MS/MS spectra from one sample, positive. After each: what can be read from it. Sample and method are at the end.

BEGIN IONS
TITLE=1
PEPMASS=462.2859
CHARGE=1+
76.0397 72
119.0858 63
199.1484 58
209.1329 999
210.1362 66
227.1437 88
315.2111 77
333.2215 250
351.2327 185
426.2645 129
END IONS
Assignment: Likely formula C26H39NO6 ([M+H]+, ion C26H40NO6+). Likely class: Steroids and steroid derivatives. Confidence 0.80. It comes off at 206 s.
Ranked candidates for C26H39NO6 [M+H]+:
CC(CCC(=O)NCC(=O)O)C1CCC2C3C(O)CC4=CC(=O)CCC4(C)C3CC(O)C12C (in silico) (0.10)
none of these (0.90)
Assigned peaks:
426.2645 C26H36NO4+
351.2327 C24H31O2+
333.2215 C24H29O+
315.2111 C24H27+
227.1437 C16H19O+
209.1329 C16H17+
199.1484 C15H19+
119.0858 C9H11+
76.0397 C2H6NO2+

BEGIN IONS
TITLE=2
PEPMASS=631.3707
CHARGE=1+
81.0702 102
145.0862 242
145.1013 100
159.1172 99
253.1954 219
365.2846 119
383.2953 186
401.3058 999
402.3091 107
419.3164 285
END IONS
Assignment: Likely formula C32H54O12 ([M+H]+, ion C32H55O12+). Confidence 0.93. It comes off at 208 s.
Assigned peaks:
419.3164 C26H43O4+
401.3058 C26H41O3+
253.1954 C19H25+
159.1172 C12H15+
145.1013 C11H13+
145.0862 C7H13O3+
81.0702 C6H9+

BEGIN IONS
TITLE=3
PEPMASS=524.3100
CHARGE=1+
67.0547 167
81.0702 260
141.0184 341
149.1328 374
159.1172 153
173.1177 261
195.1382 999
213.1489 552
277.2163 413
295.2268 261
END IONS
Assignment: Likely formula C24H42O11 ([M+NH4]+, ion C24H46NO11+). Likely class: Fatty Acyls. Confidence 0.98. It comes off at 209 s.
Assigned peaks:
295.2268 C18H31O3+
277.2163 C18H29O2+
213.1489 C12H21O3+
195.1382 C12H19O2+
173.1177 C9H17O3+
159.1172 C12H15+
149.1328 C11H17+
141.0184 C6H5O4+
81.0702 C6H9+
67.0547 C5H7+

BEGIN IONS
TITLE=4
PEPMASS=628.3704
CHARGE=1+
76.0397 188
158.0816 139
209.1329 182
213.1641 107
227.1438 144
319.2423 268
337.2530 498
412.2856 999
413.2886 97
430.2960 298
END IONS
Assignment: Likely formula C32H53NO11 ([M+H]+, ion C32H54NO11+). Likely class: Steroids and steroid derivatives. Confidence 0.97. It comes off at 212 s.
Ranked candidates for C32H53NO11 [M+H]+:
CC(CCC(=O)NCC(=O)O)C1CCC2C3C(O)CC4CC(OC5OC(CO)C(O)C(O)C5O)CCC4(C)C3CC(O)C12C (in silico) (0.08)
CC(CCC(=O)NCC(=O)O)C1CCC2C3C(O)CC4CC(O)CCC4(C)C3CC(OC3OC(CO)C(O)C(O)C3O)C12C (in silico) (0.03)
none of these (0.89)
Assigned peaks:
430.2960 C26H40NO4+
412.2856 C23H40O6+•
337.2530 C24H33O+
319.2423 C24H31+
227.1438 C16H19O+
213.1641 C16H21+
209.1329 C16H17+
158.0816 C7H12NO3+
76.0397 C2H6NO2+

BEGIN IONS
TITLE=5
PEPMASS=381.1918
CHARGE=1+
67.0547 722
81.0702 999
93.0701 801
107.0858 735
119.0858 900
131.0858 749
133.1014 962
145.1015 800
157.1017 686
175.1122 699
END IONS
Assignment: Likely formula C20H28O7 ([M+H]+, ion C20H29O7+). Confidence 0.83. It comes off at 215 s.
Assigned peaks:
175.1122 C12H15O+
157.1017 C12H13+
145.1015 C11H13+
133.1014 C10H13+
131.0858 C10H11+
119.0858 C9H11+
107.0858 C8H11+
93.0701 C7H9+
81.0702 C6H9+
67.0547 C5H7+

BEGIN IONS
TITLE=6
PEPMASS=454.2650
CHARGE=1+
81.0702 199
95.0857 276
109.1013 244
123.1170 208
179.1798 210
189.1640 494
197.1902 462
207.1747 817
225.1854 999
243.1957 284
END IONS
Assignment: Likely formula C20H36O10 ([M+NH4]+, ion C20H40NO10+). Likely class: Fatty Acyls. Confidence 0.99. It comes off at 217 s.
Assigned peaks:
243.1957 C14H27O3+
225.1854 C14H25O2+
207.1747 C14H23O+
197.1902 C13H25O+
189.1640 C14H21+
179.1798 C13H23+
123.1170 C9H15+
109.1013 C8H13+
95.0857 C7H11+
81.0702 C6H9+

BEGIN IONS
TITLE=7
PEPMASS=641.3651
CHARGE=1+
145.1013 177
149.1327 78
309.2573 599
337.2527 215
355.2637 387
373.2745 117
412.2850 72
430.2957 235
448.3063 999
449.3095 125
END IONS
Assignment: Likely formula C32H49NO11 ([M+NH4]+, ion C32H53N2O11+). Likely class: Steroids and steroid derivatives. Confidence 0.98. It comes off at 218 s.
Ranked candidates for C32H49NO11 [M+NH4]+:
CC(CCC(=O)NCC(=O)O)C1CCC2C3CCC4CC(OC(=O)C(O)C(O)C(O)C(O)C=O)CCC4(C)C3CC(=O)C12C (in silico) (0.08)
CC(CCC(=O)NCC(=O)O)C1CCC2C3CCC4CC(OC5OC(C(=O)O)C(O)C(O)C5O)CCC4(C)C3CC(=O)C12C (in silico) (0.06)
none of these (0.86)
Assigned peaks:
448.3063 C26H42NO5+
430.2957 C26H40NO4+
412.2850 C26H38NO3+
373.2745 C24H37O3+
355.2637 C24H35O2+
337.2527 C24H33O+
309.2573 C23H33+
149.1327 C11H17+
145.1013 C11H13+

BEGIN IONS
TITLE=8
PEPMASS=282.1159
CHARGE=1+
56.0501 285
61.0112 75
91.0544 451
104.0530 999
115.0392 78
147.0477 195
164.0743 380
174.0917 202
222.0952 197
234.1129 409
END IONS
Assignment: Level 3: related to the [M+H]+ ion of a known compound, CSCCC(NC(=O)Cc1ccccc1)C(=O)O, with +CH2 (+14.0157 Da). Ion C14H20NO3S+, neutral C14H19NO3S. Most simply one more CH2 (methylated form or homolog), position undetermined. The scaffold is a hypothesis. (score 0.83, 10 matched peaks). It comes off at 223 s.
Assigned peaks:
234.1129 C13H16NO3+
222.0952 C12H16NOS+
174.0917 C11H12NO+
164.0743 C6H14NO2S+
147.0477 C6H11O2S+
104.0530 C4H10NS+
91.0544 C7H7+
61.0112 C2H5S+
56.0501 C3H6N+

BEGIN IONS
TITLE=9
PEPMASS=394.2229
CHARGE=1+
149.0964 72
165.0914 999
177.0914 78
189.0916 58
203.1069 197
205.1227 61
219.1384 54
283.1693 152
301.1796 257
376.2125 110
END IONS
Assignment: Likely formula C21H31NO6 ([M+H]+, ion C21H32NO6+). Confidence 0.87. It comes off at 224 s.
Assigned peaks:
376.2125 C21H30NO5+
301.1796 C19H25O3+
283.1693 C19H23O2+
219.1384 C14H19O2+
205.1227 C13H17O2+
203.1069 C13H15O2+
189.0916 C12H13O2+
177.0914 C11H13O2+
165.0914 C10H13O2+
149.0964 C10H13O+

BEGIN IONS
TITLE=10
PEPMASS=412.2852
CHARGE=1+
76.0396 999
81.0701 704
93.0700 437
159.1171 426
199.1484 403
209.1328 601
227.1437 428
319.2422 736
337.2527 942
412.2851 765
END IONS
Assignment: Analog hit: Glycoursodeoxycholic acid | CC(CCC(=O)NCC(=O)O)C1CCC2C3C(O)CC4CC(O)CCC4(C)C3CCC12C | [M+H-2H2O]+ | delta -2.0157 | -H2. Ion formula C26H38NO3+. The formula is firmer than the structure. It comes off at 225 s.
Assigned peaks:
412.2851 C26H38NO3+ (precursor)
337.2527 C24H33O+
319.2422 C24H31+
227.1437 C16H19O+
209.1328 C16H17+
199.1484 C15H19+
159.1171 C12H15+
93.0700 C7H9+
81.0701 C6H9+
76.0396 C2H6NO2+

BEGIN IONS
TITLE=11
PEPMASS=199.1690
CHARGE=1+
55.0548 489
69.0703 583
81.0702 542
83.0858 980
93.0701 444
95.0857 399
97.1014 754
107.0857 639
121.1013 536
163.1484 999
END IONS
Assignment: Ion formula C12H23O2+; adduct and structure open. Confidence 1.00. It comes off at 226 s.
Assigned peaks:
163.1484 C12H19+
121.1013 C9H13+
107.0857 C8H11+
97.1014 C7H13+
95.0857 C7H11+
93.0701 C7H9+
83.0858 C6H11+
81.0702 C6H9+
69.0703 C5H9+
55.0548 C4H7+

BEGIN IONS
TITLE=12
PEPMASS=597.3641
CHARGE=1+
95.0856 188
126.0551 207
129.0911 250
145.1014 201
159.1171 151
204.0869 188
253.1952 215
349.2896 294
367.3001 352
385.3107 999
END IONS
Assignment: Ion formula C32H53O10+; adduct and structure open. Likely class: Steroids and steroid derivatives. Confidence 1.00. It comes off at 226 s.
Assigned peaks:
385.3107 C26H41O2+
367.3001 C26H39O+
253.1952 C19H25+
159.1171 C12H15+
145.1014 C11H13+
129.0911 C7H13O2+
95.0856 C7H11+

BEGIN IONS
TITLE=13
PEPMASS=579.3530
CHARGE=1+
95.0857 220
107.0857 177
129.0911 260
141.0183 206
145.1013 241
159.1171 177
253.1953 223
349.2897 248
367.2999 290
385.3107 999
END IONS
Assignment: Ion formula C32H51O9+; adduct and structure open. Confidence 0.99. It comes off at 228 s.
Assigned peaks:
385.3107 C26H41O2+
367.2999 C26H39O+
349.2897 C26H37+
253.1953 C19H25+
159.1171 C12H15+
145.1013 C11H13+
141.0183 C6H5O4+
129.0911 C7H13O2+
107.0857 C8H11+
95.0857 C7H11+

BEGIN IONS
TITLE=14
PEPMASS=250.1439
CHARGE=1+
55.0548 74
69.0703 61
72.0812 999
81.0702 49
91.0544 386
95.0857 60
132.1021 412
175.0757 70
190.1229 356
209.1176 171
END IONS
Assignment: Ion formula C14H20NO3+; adduct and structure open. Likely class: Carboxylic acids and derivatives. Confidence 1.00. It comes off at 229 s.
Assigned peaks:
209.1176 C12H17O3+
190.1229 C12H16NO+
175.0757 C11H11O2+
132.1021 C6H14NO2+
95.0857 C7H11+
91.0544 C7H7+
81.0702 C6H9+
72.0812 C4H10N+
69.0703 C5H9+
55.0548 C4H7+

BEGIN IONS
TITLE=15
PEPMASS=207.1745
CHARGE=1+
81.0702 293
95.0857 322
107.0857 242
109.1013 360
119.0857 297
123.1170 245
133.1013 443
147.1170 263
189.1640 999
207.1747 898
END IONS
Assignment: Ion formula C14H23O+; adduct and structure open. May be an in-source fragment. Confidence 1.00. It comes off at 230 s.
Assigned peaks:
207.1747 C14H23O+ (precursor)
189.1640 C14H21+
147.1170 C11H15+
133.1013 C10H13+
123.1170 C9H15+
119.0857 C9H11+
109.1013 C8H13+
107.0857 C8H11+
95.0857 C7H11+
81.0702 C6H9+

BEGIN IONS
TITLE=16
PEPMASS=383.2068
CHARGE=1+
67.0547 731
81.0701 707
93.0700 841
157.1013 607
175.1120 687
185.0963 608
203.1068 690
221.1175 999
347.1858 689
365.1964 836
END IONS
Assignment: Ion formula C20H31O7+; adduct and structure open. Confidence 0.93. It comes off at 230 s.
Assigned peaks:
365.1964 C20H29O6+
347.1858 C20H27O5+
221.1175 C13H17O3+
203.1068 C13H15O2+
185.0963 C13H13O+
175.1120 C12H15O+
157.1013 C12H13+
93.0700 C7H9+
81.0701 C6H9+
67.0547 C5H7+

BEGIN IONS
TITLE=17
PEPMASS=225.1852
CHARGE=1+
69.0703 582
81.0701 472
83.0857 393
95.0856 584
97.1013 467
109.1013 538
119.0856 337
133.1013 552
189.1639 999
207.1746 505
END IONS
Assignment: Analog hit: 5-hydroxyculmorin | CC1(C)C(O)CCC2(C)C3C(O)CC2(C)C(O)C31 | [M+H-H2O]+ | delta -12.0000 | -C. Ion formula C14H25O2+. The scaffold is a hypothesis. It comes off at 230 s.
Assigned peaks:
207.1746 C14H23O+
189.1639 C14H21+
119.0856 C9H11+
109.1013 C8H13+
97.1013 C7H13+
95.0856 C7H11+
83.0857 C6H11+
81.0701 C6H9+
69.0703 C5H9+

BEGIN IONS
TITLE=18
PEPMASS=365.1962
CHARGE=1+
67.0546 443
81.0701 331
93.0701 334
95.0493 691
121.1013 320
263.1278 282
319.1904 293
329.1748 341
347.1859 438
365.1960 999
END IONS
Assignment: Ion formula C20H29O6+; adduct and structure open. Confidence 0.99. May be an in-source fragment of scan 16. It comes off at 231 s.
Assigned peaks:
365.1960 C20H29O6+ (precursor)
347.1859 C20H27O5+
329.1748 C20H25O4+
319.1904 C19H27O4+
263.1278 C15H19O4+
121.1013 C9H13+
95.0493 C6H7O+
93.0701 C7H9+
81.0701 C6H9+
67.0546 C5H7+

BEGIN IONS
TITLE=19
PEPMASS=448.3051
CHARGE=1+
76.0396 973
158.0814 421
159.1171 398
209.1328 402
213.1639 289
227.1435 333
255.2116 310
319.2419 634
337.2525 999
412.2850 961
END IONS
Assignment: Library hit: glycocholic acid; C26H43NO6; [M+H-H2O]+; CC(CCC(=O)NCC(=O)O)C1CCC2C3C(O)CC4CC(O)CCC4(C)C3CC(O)C12C. Compound class: Steroids and steroid derivatives. It comes off at 232 s.
Assigned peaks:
412.2850 C26H38NO3+
337.2525 C24H33O+
319.2419 C24H31+
227.1435 C16H19O+
213.1639 C16H21+
209.1328 C16H17+
159.1171 C12H15+
158.0814 C7H12NO3+ from *C(C)CCC(=O)NCC(=O)O
76.0396 C2H6NO2+

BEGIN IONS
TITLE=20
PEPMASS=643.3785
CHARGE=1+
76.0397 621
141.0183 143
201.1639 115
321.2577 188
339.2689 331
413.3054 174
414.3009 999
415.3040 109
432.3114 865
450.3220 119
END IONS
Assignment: Likely formula C32H51NO11 ([M+NH4]+, ion C32H55N2O11+). Likely class: Steroids and steroid derivatives. Confidence 0.94. It comes off at 233 s.
Ranked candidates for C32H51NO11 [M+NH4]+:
Glycochenodeoxycholic acid 3-glucuronide, CC(CCC(=O)NCC(=O)O)C1CCC2C3C(O)CC4CC(OC5OC(C(=O)O)C(O)C(O)C5O)CCC4(C)C3CCC12C (0.30)
none of these (0.70)
Assigned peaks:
450.3220 C26H44NO5+
432.3114 C26H42NO4+
414.3009 C26H40NO3+
413.3054 C27H41O3+
339.2689 C24H35O+
321.2577 C24H33+
201.1639 C15H21+
141.0183 C6H5O4+
76.0397 C2H6NO2+

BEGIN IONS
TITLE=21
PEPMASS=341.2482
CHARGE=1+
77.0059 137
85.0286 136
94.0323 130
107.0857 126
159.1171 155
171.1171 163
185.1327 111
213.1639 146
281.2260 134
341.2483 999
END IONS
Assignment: Ion formula C23H33O2+; adduct and structure open. Likely class: Steroids and steroid derivatives. Confidence 1.00. It comes off at 236 s.
Assigned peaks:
341.2483 C23H33O2+ (precursor)
281.2260 C21H29+
213.1639 C16H21+
185.1327 C14H17+
171.1171 C13H15+
159.1171 C12H15+
107.0857 C8H11+
85.0286 C4H5O2+

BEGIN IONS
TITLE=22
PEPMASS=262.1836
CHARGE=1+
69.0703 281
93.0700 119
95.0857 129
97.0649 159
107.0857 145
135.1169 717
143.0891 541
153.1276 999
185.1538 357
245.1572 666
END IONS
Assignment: C13H28NO2S+ fits the precursor and fragments; [M+H]+ of C13H27NO2S. Structure not assigned. It comes off at 237 s.
Assigned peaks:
245.1572 C13H25O2S+
185.1538 C11H21O2+
153.1276 C10H17O+
143.0891 C8H15S+
135.1169 C10H15+
107.0857 C8H11+
97.0649 C6H9O+
95.0857 C7H11+
93.0700 C7H9+
69.0703 C5H9+

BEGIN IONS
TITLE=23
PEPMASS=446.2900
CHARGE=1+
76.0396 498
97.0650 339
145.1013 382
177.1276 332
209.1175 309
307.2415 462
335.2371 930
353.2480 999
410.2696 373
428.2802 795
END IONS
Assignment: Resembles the [M+H-H2O]+ spectrum of glycohyocholic acid (CC(CCC(=O)NCC(=O)O)C1CCC2C3C(O)C(O)C4CC(O)CCC4(C)C3CCC12C, m/z 448.3057); the precursor differs by -H2. That gives C26H40NO5+. The formula is firmer than the structure. It comes off at 238 s.
Assigned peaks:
428.2802 C26H38NO4+
410.2696 C26H36NO3+
353.2480 C24H33O2+
335.2371 C24H31O+
307.2415 C23H31+
177.1276 C12H17O+
145.1013 C11H13+
76.0396 C2H6NO2+

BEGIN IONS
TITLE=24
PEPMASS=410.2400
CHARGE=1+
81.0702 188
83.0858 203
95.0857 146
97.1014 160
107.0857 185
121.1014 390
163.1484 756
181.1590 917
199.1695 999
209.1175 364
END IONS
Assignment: Likely formula C18H32O9 ([M+NH4]+, ion C18H36NO9+). Confidence 0.98. It comes off at 240 s.
Assigned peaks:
209.1175 C12H17O3+
199.1695 C12H23O2+
181.1590 C12H21O+
163.1484 C12H19+
121.1014 C9H13+
107.0857 C8H11+
97.1014 C7H13+
95.0857 C7H11+
83.0858 C6H11+
81.0702 C6H9+

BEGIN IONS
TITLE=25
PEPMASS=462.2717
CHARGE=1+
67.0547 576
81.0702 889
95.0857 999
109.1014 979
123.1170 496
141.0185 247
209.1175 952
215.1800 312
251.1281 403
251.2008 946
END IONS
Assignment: Likely formula C22H36O9 ([M+NH4]+, ion C22H40NO9+). Confidence 0.92. It comes off at 240 s.
Assigned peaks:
251.2008 C16H27O2+
251.1281 C14H19O4+
215.1800 C16H23+
209.1175 C12H17O3+
141.0185 C6H5O4+
123.1170 C9H15+
109.1014 C8H13+
95.0857 C7H11+
81.0702 C6H9+
67.0547 C5H7+

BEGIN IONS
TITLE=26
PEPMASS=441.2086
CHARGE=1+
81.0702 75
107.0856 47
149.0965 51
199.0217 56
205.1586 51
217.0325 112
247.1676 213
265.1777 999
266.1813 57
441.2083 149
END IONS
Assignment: Likely formula C20H34O9 ([M+Na]+, ion C20H34NaO9+). Confidence 0.92. It comes off at 242 s.
Assigned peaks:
441.2083 C20H34NaO9+ (precursor)
265.1777 C14H26NaO3+
247.1676 C14H24NaO2+
217.0325 C6H10NaO7+
205.1586 C14H21O+
199.0217 C6H8NaO6+
149.0965 C10H13O+
107.0856 C8H11+
81.0702 C6H9+

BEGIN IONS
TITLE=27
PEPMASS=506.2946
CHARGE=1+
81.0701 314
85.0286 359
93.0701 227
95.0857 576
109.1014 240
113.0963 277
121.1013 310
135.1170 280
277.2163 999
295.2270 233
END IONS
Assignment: Likely formula C24H40O10 ([M+NH4]+, ion C24H44NO10+). Confidence 0.95. It comes off at 242 s.
Assigned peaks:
295.2270 C18H31O3+
277.2163 C18H29O2+
135.1170 C10H15+
121.1013 C9H13+
113.0963 C7H13O+
109.1014 C8H13+
95.0857 C7H11+
93.0701 C7H9+
85.0286 C4H5O2+
81.0701 C6H9+

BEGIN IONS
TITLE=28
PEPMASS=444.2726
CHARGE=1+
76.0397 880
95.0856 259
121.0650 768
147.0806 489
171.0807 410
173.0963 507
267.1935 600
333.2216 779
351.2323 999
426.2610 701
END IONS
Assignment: The ion is best explained as C26H38NO5+. It comes off at 243 s.
Assigned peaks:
351.2323 C24H31O2+
333.2216 C24H29O+
173.0963 C12H13O+
171.0807 C12H11O+
147.0806 C10H11O+
121.0650 C8H9O+
95.0856 C7H11+
76.0397 C2H6NO2+

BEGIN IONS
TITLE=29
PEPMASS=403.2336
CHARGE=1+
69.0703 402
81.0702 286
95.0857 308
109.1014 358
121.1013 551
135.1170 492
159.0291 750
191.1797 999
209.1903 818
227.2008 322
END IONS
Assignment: Ion formula C20H35O8+; adduct and structure open. Confidence 0.97. It comes off at 245 s.
Assigned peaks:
227.2008 C14H27O2+
209.1903 C14H25O+
191.1797 C14H23+
159.0291 C6H7O5+
135.1170 C10H15+
121.1013 C9H13+
109.1014 C8H13+
95.0857 C7H11+
81.0702 C6H9+
69.0703 C5H9+

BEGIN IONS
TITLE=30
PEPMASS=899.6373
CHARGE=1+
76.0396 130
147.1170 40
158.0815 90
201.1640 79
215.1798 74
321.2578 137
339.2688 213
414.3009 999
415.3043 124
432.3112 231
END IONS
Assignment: Ion formula C52H87N2O10+; adduct and structure open. Likely class: Steroids and steroid derivatives. Confidence 1.00. It comes off at 246 s.
Ranked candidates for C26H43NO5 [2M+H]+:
Glycoursodeoxycholic acid, CC(CCC(=O)NCC(=O)O)C1CCC2C3C(O)CC4CC(O)CCC4(C)C3CCC12C (0.30)
glycodeoxycholic acid, CC(CCC(=O)NCC(=O)O)C1CCC2C3CCC4CC(O)CCC4(C)C3CC(O)C12C (0.06)
Glycohyodeoxycholic acid, CC(CCC(=O)NCC(=O)O)C1CCC2C3CC(O)C4CC(O)CCC4(C)C3CCC12C (0.05)
none of these (0.59)
Assigned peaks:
432.3112 C26H42NO4+
414.3009 C26H40NO3+
339.2688 C24H35O+
321.2578 C24H33+
215.1798 C16H23+
201.1640 C15H21+
158.0815 C7H12NO3+
76.0396 C2H6NO2+

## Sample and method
Organism or sample type: Homo sapiens
MS platform: Q Exactive
Method: C18 positive ESI, Q Exactive
Extract: methanol
Clinical group: healthy
Material: urine
Title: Amerindians UrbanizationGradient
Repository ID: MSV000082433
